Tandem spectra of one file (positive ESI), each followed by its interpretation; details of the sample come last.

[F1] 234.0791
ions = [(56.965, 834), (58.995, 670, "C2H3S+ loss of C7H13NO4"), (62.060, 700, "C2H8NO+ loss of C7H8O3S"), (71.050, 738, "C4H7O+ loss of C5H9NO3S"), (76.022, 737, "C2H6NS+ loss of C7H10O4"), (84.081, 3083, "C5H10N+ loss of C4H6O4S"), (84.960, 723), (85.029, 870, "C4H5O2+ loss of C5H11NO2S"), (86.990, 863, "C3H3OS+ loss of C6H13NO3"), (88.039, 1680, "C3H6NO2+ loss of C6H10O2S"), (98.975, 3466, "H3O4S+ loss of C9H13N"), (103.021, 1127, "C4H7OS+ loss of C5H9NO3"), (105.001, 1196, "C3H5O2S+ loss of C6H11NO2"), (116.986, 3325), (118.032, 782, "C4H8NOS+ loss of C5H8O3"), (122.027, 5424, "C3H8NO2S+ loss of C6H8O2"), (130.086, 2281, "C6H12NO2+ loss of C3H4O2S"), (134.996, 2446), (137.060, 1196, "C8H9O2+ loss of CH7NO2S"), (142.069, 1616, "C7H12NS+ loss of C2H4O4"), (151.039, 6376, "C8H7O3+ loss of CH9NOS"), (152.043, 759), (164.038, 1817, "C5H10NO3S+ loss of C4H6O"), (188.074, 9999, "C8H14NO2S+ loss of CH2O2"), (190.986, 1910), (198.112, 911), (216.123, 961), (234.080, 1164, "C9H16NO4S+ precursor")]
Interpretation: C9H16NO4S+; most likely C9H15NO4S as [M+H]+. No structure assigned. Class: Carboxylic acids and derivatives. Retention time: 0.9 min.
Chance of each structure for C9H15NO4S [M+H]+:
- 0.14 O=C(O)C(CS)NC1(C(=O)O)CCCC1 (in silico)
- 0.86 none of these

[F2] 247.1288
ions = [(70.029, 2634, "C3H4NO+ loss of C7H15NO4"), (74.024, 1521, "C2H4NO2+ loss of C8H15NO3"), (83.049, 470, "C5H7O+ loss of C5H12N2O4"), (84.045, 729, "C4H6NO+ loss of C6H13NO4"), (86.097, 9999, "C5H12N+ loss of C5H7NO5"), (88.039, 1274, "C3H6NO2+ loss of C7H13NO3"), (91.054, 1229, "C7H7+ loss of C3H12N2O5"), (93.070, 502, "C7H9+ loss of C3H10N2O5"), (95.049, 398), (107.049, 1761, "C7H7O+ loss of C3H12N2O4"), (125.060, 344), (129.066, 767, "C5H9N2O2+ loss of C5H10O3"), (132.102, 4826, "C6H14NO2+ loss of C4H5NO3"), (135.044, 929, "C8H7O2+ loss of C2H12N2O3"), (136.076, 560, "C8H10NO+ loss of C2H9NO4"), (137.060, 503, "C8H9O2+ loss of C2H10N2O3"), (153.055, 701, "C8H9O3+ loss of C2H10N2O2"), (155.118, 944, "C8H15N2O+ loss of C2H4O4"), (165.055, 440, "C9H9O3+ loss of CH10N2O2"), (166.086, 748, "C9H12NO2+ loss of CH7NO3"), (171.065, 1448, "C8H11O4+ loss of C2H8N2O"), (183.113, 380), (184.097, 354), (201.123, 7236, "C9H17N2O3+ loss of CH2O2"), (212.092, 607, "C10H14NO4+ loss of H2O + NH3"), (229.118, 509, "C10H17N2O4+ loss of H2O"), (231.069, 2336), (247.129, 1946, "C10H19N2O5+ precursor")]
Interpretation: C10H19N2O5+; most likely C10H18N2O5 as [M+H]+. No structure assigned. Retention time: 1.0 min.
Chance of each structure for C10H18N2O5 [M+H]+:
- 0.43 beta-Aspartylleucine, CC(C)CC(NC(=O)CC(N)C(=O)O)C(=O)O
- 0.03 Asp-Ile, CCC(C)C(NC(=O)C(N)CC(=O)O)C(=O)O
- 0.54 none of these

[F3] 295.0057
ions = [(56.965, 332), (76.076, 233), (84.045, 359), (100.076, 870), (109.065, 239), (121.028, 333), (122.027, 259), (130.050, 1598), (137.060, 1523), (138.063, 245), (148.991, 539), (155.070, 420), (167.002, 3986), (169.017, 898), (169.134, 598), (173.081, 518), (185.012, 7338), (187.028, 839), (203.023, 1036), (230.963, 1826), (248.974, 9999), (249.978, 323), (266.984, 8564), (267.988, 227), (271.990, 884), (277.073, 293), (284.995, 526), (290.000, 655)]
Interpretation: No annotation. Retention time: 1.0 min.

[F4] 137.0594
ions = [(55.055, 370), (55.935, 1529), (56.965, 1824), (67.055, 1604, "C5H7+ loss of C3H2O2"), (68.997, 473, "C3HO2+ loss of C5H8"), (79.054, 2016, "C6H7+ loss of C2H2O2"), (81.034, 393), (81.070, 7792, "C6H9+ loss of C2O2"), (83.049, 473, "C5H7O+ loss of C3H2O"), (88.969, 395), (91.054, 8188, "C7H7+ loss of CH2O2"), (92.058, 1039), (93.070, 1534, "C7H9+ loss of CO2"), (95.049, 948, "C6H7O+ loss of C2H2O"), (95.086, 689), (103.023, 433), (109.065, 9999, "C7H9O+ loss of CO"), (109.101, 379), (110.060, 360), (110.068, 423), (112.028, 850), (114.971, 531), (117.020, 373), (119.049, 2097, "C8H7O+ loss of H2O"), (120.045, 622), (122.036, 468), (128.951, 2064), (137.060, 5288, "C8H9O2+ precursor")]
Interpretation: The ion is C8H9O2+. Retention time: 1.0 min.

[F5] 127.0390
ions = [(53.039, 366), (56.965, 421), (71.049, 1858, "C4H7O+ loss of C2O2"), (81.034, 5351, "C5H5O+ loss of CH2O2"), (81.070, 728), (84.960, 2237), (85.065, 270), (99.044, 9999, "C5H7O2+ loss of CO"), (100.047, 316), (102.970, 599), (109.028, 1346, "C6H5O2+ loss of H2O"), (120.981, 350), (127.039, 1843, "C6H7O3+ precursor")]
Interpretation: The ion is C6H7O3+. Retention time: 1.0 min.

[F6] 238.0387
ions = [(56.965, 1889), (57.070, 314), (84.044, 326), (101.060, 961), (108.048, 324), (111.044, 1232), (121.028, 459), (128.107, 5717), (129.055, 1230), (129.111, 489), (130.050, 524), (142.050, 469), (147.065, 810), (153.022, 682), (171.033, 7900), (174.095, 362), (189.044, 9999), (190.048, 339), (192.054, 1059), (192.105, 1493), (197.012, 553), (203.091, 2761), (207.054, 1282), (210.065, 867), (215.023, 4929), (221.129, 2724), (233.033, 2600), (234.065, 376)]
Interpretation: No annotation. Retention time: 1.0 min.

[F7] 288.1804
ions = [(56.965, 204), (60.081, 1583, "C3H10N+"), (81.070, 1793, "C6H9+"), (84.045, 293), (84.081, 227), (85.029, 8529, "C4H5O2+"), (95.086, 350, "C7H11+ loss of C7H15NO5"), (97.065, 397, "C6H9O+ loss of C8H17NO4"), (99.080, 3376, "C6H11O+ loss of C8H15NO4"), (100.084, 192), (109.065, 997, "C7H9O+ loss of C7H17NO4"), (121.028, 287), (123.080, 322), (127.075, 5722, "C7H11O2+ loss of C7H15NO3"), (130.050, 614, "C5H8NO3+ loss of C9H18O2"), (132.045, 206), (141.091, 758, "C8H13O2+ loss of C6H13NO3"), (144.102, 503, "C7H14NO2+ loss of C7H12O3"), (145.086, 550, "C7H13O3+ loss of C7H13NO2"), (147.076, 402), (157.050, 670, "C7H9O4+ loss of C7H17NO"), (171.033, 241), (189.043, 267), (211.096, 944, "C11H15O4+ loss of C3H11NO"), (212.112, 297), (229.107, 1208, "C11H17O5+ loss of C3H9N"), (261.055, 269), (288.180, 9999, "C14H26NO5+ precursor")]
Interpretation: Lipid: CAR 7:1;O (C14H25NO5, [M+H]+). Only the carbons, unsaturation and extra oxygens of the chain are known. Retention time: 1.0 min.

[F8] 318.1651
ions = [(70.029, 343), (70.065, 203), (74.024, 305), (85.029, 366), (86.097, 3440, "C5H12N+"), (98.060, 240), (113.071, 554, "C5H9N2O+"), (114.055, 274), (114.091, 222), (132.102, 3274, "C6H14NO2+ loss of C7H10N2O4"), (141.066, 739, "C6H9N2O2+ loss of C7H15NO4"), (142.050, 1145, "C6H8NO3+ loss of C7H16N2O3"), (157.134, 223), (159.077, 9999, "C6H11N2O3+ loss of C7H13NO3"), (160.080, 220), (187.071, 3554, "C7H11N2O4+ loss of C6H13NO2"), (203.139, 420, "C9H19N2O3+ loss of C4H5NO3"), (215.140, 223), (254.150, 441, "C12H20N3O3+ loss of CH2O2 + H2O")]
Interpretation: C13H24N3O6+; most likely C13H23N3O6 as [M+H]+. No structure assigned. Class: Polypeptides. Retention time: 1.1 min.
Chance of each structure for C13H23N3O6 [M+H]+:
- 0.18 Asp-Ala-Leu, CC(C)CC(NC(=O)C(C)NC(=O)C(N)CC(=O)O)C(=O)O
- 0.11 Asp-Ala-Ile, CCC(C)C(NC(=O)C(C)NC(=O)C(N)CC(=O)O)C(=O)O
- 0.71 none of these

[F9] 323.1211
ions = [(85.029, 64), (114.066, 69), (123.053, 635, "C4H8N2NaO+"), (124.037, 79), (151.048, 604, "C5H8N2NaO2+ loss of C8H12O4"), (152.032, 1077, "C5H7NNaO3+ loss of C8H13NO3"), (169.058, 643, "C5H10N2NaO3+ loss of C8H10O3"), (176.068, 473, "C8H11NNaO2+ loss of C5H9NO4"), (177.052, 71), (195.063, 931, "C8H12NaO4+ loss of C5H8N2O2"), (277.116, 72), (278.099, 693, "C12H17NNaO5+ loss of CH3NO"), (306.094, 2014, "C13H17NNaO6+ loss of NH3"), (307.098, 101), (323.121, 9999, "C13H20N2NaO6+ precursor")]
Interpretation: C13H20N2NaO6+; most likely C13H20N2O6 as [M+Na]+. No structure assigned. Class: Carboxylic acids and derivatives. Retention time: 1.1 min.

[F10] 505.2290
ions = [(81.070, 1106, "C6H9+"), (83.061, 1027, "C4H7N2+"), (84.045, 5034, "C4H6NO+"), (101.071, 1644, "C4H9N2O+"), (102.055, 913, "C4H8NO2+"), (109.065, 2257, "C7H9O+"), (126.091, 826, "C7H12NO+"), (127.075, 2663, "C7H11O2+"), (129.066, 4868, "C5H9N2O2+"), (130.050, 6410, "C5H8NO3+"), (137.060, 8110, "C8H9O2+"), (146.060, 530, "C9H8NO+"), (147.076, 2558, "C5H11N2O3+"), (154.086, 3747, "C8H12NO2+"), (155.070, 2010, "C8H11O3+"), (172.097, 9999, "C8H14NO3+"), (173.081, 969, "C8H13O4+"), (188.071, 2744, "C11H10NO2+"), (205.097, 522, "C11H13N2O2+"), (237.123, 612, "C12H17N2O3+"), (238.107, 2330, "C12H16NO4+"), (255.134, 743, "C12H19N2O4+"), (256.117, 1461, "C12H18NO5+"), (265.118, 3859, "C13H17N2O4+"), (266.101, 856), (283.128, 5873, "C13H19N2O5+"), (284.111, 2092), (301.139, 8378, "C13H21N2O6+")]
Interpretation: C24H33N4O8+; most likely C24H32N4O8 as [M+H]+. No structure assigned. Class: Carboxylic acids and derivatives. Retention time: 1.1 min.

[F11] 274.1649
ions = [(56.965, 242), (60.081, 1966, "C3H10N+"), (71.049, 1739, "C4H7O+"), (85.029, 9413, "C4H5O2+ loss of C9H19NO3"), (85.065, 255), (113.060, 773, "C6H9O2+ loss of C7H15NO3"), (127.075, 220), (130.050, 274), (131.070, 1153, "C6H11O3+ loss of C7H13NO2"), (132.044, 377, "C8H6NO+ loss of C5H18O4"), (141.022, 1133), (142.026, 260), (144.102, 960, "C7H14NO2+ loss of C6H10O3"), (145.050, 253), (159.033, 1412), (160.037, 301), (162.113, 224), (215.092, 648, "C10H15O5+ loss of C3H9N"), (227.023, 341), (232.927, 190), (245.033, 3100), (246.037, 1285), (263.044, 702), (264.048, 298), (274.165, 9999, "C13H24NO5+ precursor")]
Interpretation: [M+H]+ of CAR 6:1;O, C13H23NO5 (rule-based lipid annotation). The places of the oxygens and of any double bond are not determined. Retention time: 1.1 min.

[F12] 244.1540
ions = [(56.965, 267), (60.081, 529, "C3H10N+ loss of C9H12O4"), (83.049, 1484, "C5H7O+ loss of C7H15NO3"), (84.045, 231), (84.081, 460, "C5H10N+ loss of C7H12O4"), (85.029, 9999, "C4H5O2+ loss of C8H17NO2"), (86.097, 405, "C5H12N+ loss of C7H10O4"), (101.060, 246), (109.028, 1225, "C6H5O2+ loss of C6H17NO2"), (111.044, 209), (132.044, 501, "C8H6NO+ loss of C4H16O3"), (141.022, 2309), (144.102, 223), (155.016, 404), (159.033, 2739), (170.060, 268), (185.081, 2822, "C9H13O4+ loss of C3H9N"), (197.165, 305), (227.020, 672), (244.154, 4336, "C12H22NO4+ precursor")]
Interpretation: Level 3: CAR 5:1 | C12H21NO4 | [M+H]+. Double-bond position and branching are not determined. Retention time: 1.1 min.

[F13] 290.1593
ions = [(60.081, 1754, "C3H10N+"), (74.060, 306), (83.086, 237), (85.029, 9999, "C4H5O2+"), (85.065, 417, "C5H9O+"), (101.023, 2300, "C4H5O3+ loss of C9H19NO3"), (111.080, 245), (115.039, 242), (122.027, 1280), (127.039, 1817, "C6H7O3+ loss of C7H17NO3"), (129.055, 4394, "C6H9O3+ loss of C7H15NO3"), (129.091, 309), (141.022, 463), (144.102, 601, "C7H14NO2+ loss of C6H10O4"), (147.065, 762, "C6H11O4+ loss of C7H13NO2"), (151.075, 265), (156.995, 283), (159.033, 587), (164.037, 608), (168.066, 266), (185.044, 986), (199.060, 242), (227.023, 480), (231.087, 1232, "C10H15O6+ loss of C3H9N"), (245.033, 3027), (261.055, 237), (263.043, 734), (290.160, 8383, "C13H24NO6+ precursor")]
Interpretation: Level 3: CAR 6:1;O2 | C13H23NO6 | [M+H]+. Retention time: 1.1 min.

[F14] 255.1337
ions = [(69.070, 276), (82.065, 2356, "C5H8N+ loss of C7H11NO4"), (84.044, 262), (84.081, 6357, "C5H10N+ loss of C7H9NO4"), (84.960, 253), (85.029, 864, "C4H5O2+ loss of C8H14N2O2"), (98.060, 485, "C5H8NO+ loss of C7H11NO3"), (100.076, 304), (124.076, 915, "C7H10NO+ loss of C5H9NO3"), (126.091, 3049, "C7H12NO+ loss of C5H7NO3"), (130.050, 282), (132.081, 387), (149.107, 1034, "C9H13N2+ loss of C3H6O4"), (150.091, 4292, "C9H12NO+ loss of C3H7NO3"), (151.095, 254), (167.118, 9999, "C9H15N2O+ loss of C3H4O3"), (168.122, 497), (169.134, 412, "C9H17N2O+ loss of C3H2O3"), (191.069, 383), (195.065, 227), (208.097, 511, "C11H14NO3+ loss of CH5NO"), (209.129, 6967, "C11H17N2O2+ loss of CH2O2"), (210.132, 442), (213.124, 1634, "C10H17N2O3+ loss of C2H2O"), (232.928, 233), (237.076, 510), (237.124, 1393, "C12H17N2O3+ loss of H2O"), (255.135, 1223, "C12H19N2O4+ precursor")]
Interpretation: C12H19N2O4+; most likely C12H18N2O4 as [M+H]+. No structure assigned. Class: Carboxylic acids and derivatives. Retention time: 1.2 min.
Chance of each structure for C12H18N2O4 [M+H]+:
- 0.28 2-acetamido-6-(5-oxo-2H-pyrrol-1-yl)hexanoic acid, CC(=O)NC(CCCCN1CC=CC1=O)C(=O)O
- 0.03 CC#CC(=O)NCCCCC(NC(C)=O)C(=O)O (in silico)
- 0.69 none of these

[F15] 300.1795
ions = [(60.081, 1887, "C3H10N+"), (69.070, 595, "C5H9+"), (81.070, 446, "C6H9+"), (84.045, 1003, "C4H6NO+"), (84.081, 466, "C5H10N+"), (85.029, 6620, "C4H5O2+"), (93.070, 2990, "C7H9+"), (95.086, 572, "C7H11+"), (97.065, 1750, "C6H9O+"), (109.065, 491, "C7H9O+ loss of C8H17NO4"), (111.080, 2983, "C7H11O+ loss of C8H15NO4"), (127.075, 379, "C7H11O2+ loss of C8H15NO3"), (129.066, 709), (130.050, 1543, "C5H8NO3+ loss of C10H18O2"), (137.060, 1180, "C8H9O2+ loss of C7H17NO3"), (139.075, 1338, "C8H11O2+ loss of C7H15NO3"), (144.102, 635, "C7H14NO2+ loss of C8H12O3"), (147.076, 451), (154.086, 571, "C8H12NO2+ loss of C7H14O3"), (157.086, 566, "C8H13O3+ loss of C7H13NO2"), (167.056, 587), (167.118, 724), (172.097, 1216, "C8H14NO3+ loss of C7H12O2"), (199.096, 1963, "C10H15O4+ loss of C5H11NO"), (209.129, 623), (241.107, 1171, "C12H17O5+ loss of C3H9N"), (255.134, 491), (300.180, 9999, "C15H26NO5+ precursor")]
Interpretation: CAR 8:2;O, C15H25NO5, [M+H]+; acylcarnitine by its class-specific fragments. Retention time: 1.2 min.

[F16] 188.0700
ions = [(55.055, 415), (56.965, 3650), (72.081, 362), (81.070, 593), (83.086, 399), (84.960, 1173), (93.070, 359), (95.086, 362), (97.991, 1413), (100.076, 361), (107.049, 414, "C7H7O+ loss of C4H3NO"), (107.086, 365), (111.044, 1634, "C6H7O2+ loss of C5H3N"), (116.002, 1399), (118.065, 2082, "C8H8N+ loss of C3H2O2"), (123.080, 841), (125.060, 598), (125.096, 360), (129.055, 5322), (135.044, 561, "C8H7O2+ loss of C3H3N"), (143.071, 480), (144.081, 1903, "C10H10N+ loss of CO2"), (146.060, 9999, "C9H8NO+ loss of C2H2O"), (147.064, 506), (164.971, 350), (170.060, 648, "C11H8NO+ loss of H2O"), (171.065, 320), (188.071, 3056, "C11H10NO2+ precursor")]
Interpretation: The ion is C11H10NO2+. Possibly formed in the source. Retention time: 1.2 min.

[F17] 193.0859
ions = [(56.965, 217), (75.027, 640), (105.070, 483, "C8H9+ loss of C3H4O3"), (107.049, 1210, "C7H7O+ loss of C4H6O2"), (128.107, 1117), (133.065, 9999, "C9H9O+ loss of C2H4O2"), (134.068, 410), (135.044, 243), (144.065, 229), (146.060, 231), (147.081, 334), (150.008, 379), (151.039, 788, "C8H7O3+ loss of C3H6")]
Interpretation: The ion is C11H13O3+. Retention time: 1.2 min.

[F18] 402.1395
ions = [(85.029, 293), (123.044, 646, "C7H7O2+"), (131.049, 445, "C9H7O+"), (141.018, 218), (147.044, 521, "C9H7O2+"), (149.060, 6005, "C9H9O2+"), (150.063, 212), (163.076, 340), (191.070, 2361, "C11H11O3+"), (209.081, 9999, "C11H13O4+ loss of C6H11NO6"), (210.084, 462)]
Interpretation: C17H24NO10+; most likely C17H20O10 as [M+NH4]+. No structure assigned. Retention time: 1.3 min.
Chance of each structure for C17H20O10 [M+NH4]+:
- 0.18 O=C1CCC(Cc2ccc(O)c(OC3OC(C(=O)O)C(O)C(O)C3O)c2)O1
- 0.10 O=C1CCC(Cc2ccc(OC3OC(C(=O)O)C(O)C(O)C3O)c(O)c2)O1
- 0.72 none of these

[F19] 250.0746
ions = [(69.034, 4111, "C4H5O+ loss of C5H11NO4S"), (76.022, 6313, "C2H6NS+ loss of C7H10O5"), (84.045, 2323, "C4H6NO+ loss of C5H10O4S"), (87.044, 904, "C4H7O2+ loss of C5H9NO3S"), (88.039, 1053, "C3H6NO2+ loss of C6H10O3S"), (99.026, 756, "C5H7S+ loss of C4H9NO5"), (101.006, 561, "C4H5OS+ loss of C5H11NO4"), (102.055, 1146, "C4H8NO2+ loss of C5H8O3S"), (118.032, 7738, "C4H8NOS+ loss of C5H8O4"), (119.016, 4819, "C4H7O2S+ loss of C5H9NO3"), (121.065, 422, "C8H9O+ loss of CH7NO4S"), (127.021, 620, "C6H7OS+ loss of C3H9NO4"), (130.050, 2722, "C5H8NO3+ loss of C4H8O2S"), (137.060, 651, "C8H9O2+ loss of CH7NO3S"), (138.055, 699, "C7H8NO2+ loss of C2H8O3S"), (144.048, 9999, "C6H10NOS+ loss of C3H6O4"), (146.027, 4482, "C5H8NO2S+ loss of C4H8O3"), (149.060, 464, "C9H9O2+ loss of H7NO3S"), (162.058, 4628, "C6H12NO2S+ loss of C3H4O3"), (168.048, 2583, "C8H10NOS+ loss of CH6O4"), (186.058, 3689, "C8H12NO2S+ loss of CH2O2 + H2O"), (190.053, 1770, "C7H12NO3S+ loss of C2H4O2"), (191.037, 5375, "C7H11O4S+ loss of C2H5NO"), (204.069, 7240, "C8H14NO3S+ loss of CH2O2"), (208.064, 2184, "C7H14NO4S+ loss of C2H2O"), (231.069, 556), (232.064, 1022, "C9H14NO4S+ loss of H2O"), (233.084, 430)]
Interpretation: C9H16NO5S+; most likely C9H15NO5S as [M+H]+. No structure assigned. Class: Carboxylic acids and derivatives. Retention time: 1.3 min.
Chance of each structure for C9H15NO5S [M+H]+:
- 0.35 CC(=O)NC(CSCC(C)C(=O)O)C(=O)O
- 0.26 3-[(2R)-2-acetamido-2-carboxyethyl]sulfanylbutanoic acid, CC(=O)NC(CSC(C)CC(=O)O)C(=O)O
- 0.39 none of these

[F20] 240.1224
ions = [(55.018, 1000, "C3H3O+ loss of C9H15NO3"), (57.034, 9267, "C3H5O+ loss of C9H13NO3"), (67.055, 1876, "C5H7+ loss of C7H11NO4"), (71.049, 1383, "C4H7O+ loss of C8H11NO3"), (79.054, 1308, "C6H7+ loss of C6H11NO4"), (81.070, 2956, "C6H9+ loss of C6H9NO4"), (89.060, 1019, "C4H9O2+ loss of C8H9NO2"), (91.054, 4743, "C7H7+ loss of C5H11NO4"), (93.034, 1616, "C6H5O+ loss of C6H13NO3"), (93.070, 1307, "C7H9+ loss of C5H9NO4"), (95.049, 1069, "C6H7O+ loss of C6H11NO3"), (95.086, 1149, "C7H11+ loss of C5H7NO4"), (107.049, 3606, "C7H7O+ loss of C5H11NO3"), (107.086, 992, "C8H11+ loss of C4H7NO4"), (109.065, 9999, "C7H9O+ loss of C5H9NO3"), (109.101, 1069, "C8H13+ loss of C4H5NO4"), (119.086, 4582, "C9H11+ loss of C3H7NO4"), (121.065, 1006, "C8H9O+ loss of C4H9NO3"), (123.044, 1153, "C7H7O2+ loss of C5H11NO2"), (137.060, 4030, "C8H9O2+ loss of C4H9NO2"), (137.096, 4592, "C9H13O+ loss of C3H5NO3"), (140.070, 1412, "C7H10NO2+ loss of C5H8O2"), (141.016, 1971), (147.081, 9013, "C10H11O+ loss of C2H7NO3"), (165.055, 1991, "C9H9O3+ loss of C3H9NO"), (165.091, 4855, "C10H13O2+ loss of C2H5NO2"), (177.102, 5190), (240.122, 3427, "C12H18NO4+ precursor")]
Interpretation: The ion is C12H18NO4+. Class: Carboxylic acids and derivatives. Retention time: 1.3 min.

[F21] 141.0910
ions = [(55.055, 667, "C4H7+ loss of C4H6O2"), (56.943, 374), (56.965, 997), (57.034, 442, "C3H5O+ loss of C5H8O"), (67.055, 2304, "C5H7+ loss of C3H6O2"), (69.070, 262), (71.049, 1377, "C4H7O+ loss of C4H6O"), (72.937, 970), (79.054, 655, "C6H7+ loss of C2H6O2"), (81.070, 7538, "C6H9+ loss of C2H4O2"), (85.029, 311), (90.948, 612), (93.070, 576, "C7H9+ loss of CH4O2"), (95.013, 328), (95.049, 596, "C6H7O+ loss of C2H6O"), (95.086, 9999, "C7H11+ loss of CH2O2"), (96.089, 369), (97.065, 1448, "C6H9O+ loss of C2H4O"), (98.060, 298), (99.044, 406, "C5H7O2+ loss of C3H6"), (99.080, 2333, "C6H11O+ loss of C2H2O"), (100.024, 473), (113.060, 285), (113.964, 2351), (116.966, 671), (123.080, 1282, "C8H11O+ loss of H2O"), (131.974, 1263), (141.091, 962, "C8H13O2+ precursor")]
Interpretation: The ion is C8H13O2+. Retention time: 1.3 min.

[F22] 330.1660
ions = [(60.045, 3254, "C2H6NO+"), (84.045, 1909, "C4H6NO+"), (86.097, 5790, "C5H12N+"), (88.039, 1017, "C3H6NO2+"), (106.050, 9999, "C3H8NO3+"), (129.066, 709, "C5H9N2O2+"), (141.066, 591, "C6H9N2O2+ loss of C8H15NO4"), (155.070, 210), (197.128, 5395, "C10H17N2O2+ loss of C4H7NO4"), (198.132, 248), (201.123, 210), (225.124, 925, "C11H17N2O3+ loss of C3H7NO3"), (241.101, 220), (312.155, 785, "C14H22N3O5+ loss of H2O")]
Interpretation: The ion is C14H24N3O6+. Class: Carboxylic acids and derivatives. Retention time: 1.3 min.
Chance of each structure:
- 0.12 Glu-Leu-Ser, CC(C)CC(NC(=O)C(N)CCC(=O)O)C(=O)NC(CO)C(=O)O as [M+H-H2O]+
- 0.07 CC(C)CC(NC(=O)C1CCC(=O)N1)C(=O)NC(CO)C(=O)O as [M+H]+ (in silico)
- 0.04 Glu-Ile-Ser, CCC(C)C(NC(=O)C(N)CCC(=O)O)C(=O)NC(CO)C(=O)O as [M+H-H2O]+
- 0.77 none of these

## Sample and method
Source: Homo sapiens
Mass spectrometer: Q Exactive
Extract: methanol
Method: C18 positive ESI, Q Exactive
Material: urine
Clinical group: healthy
Study: Amerindians UrbanizationGradient
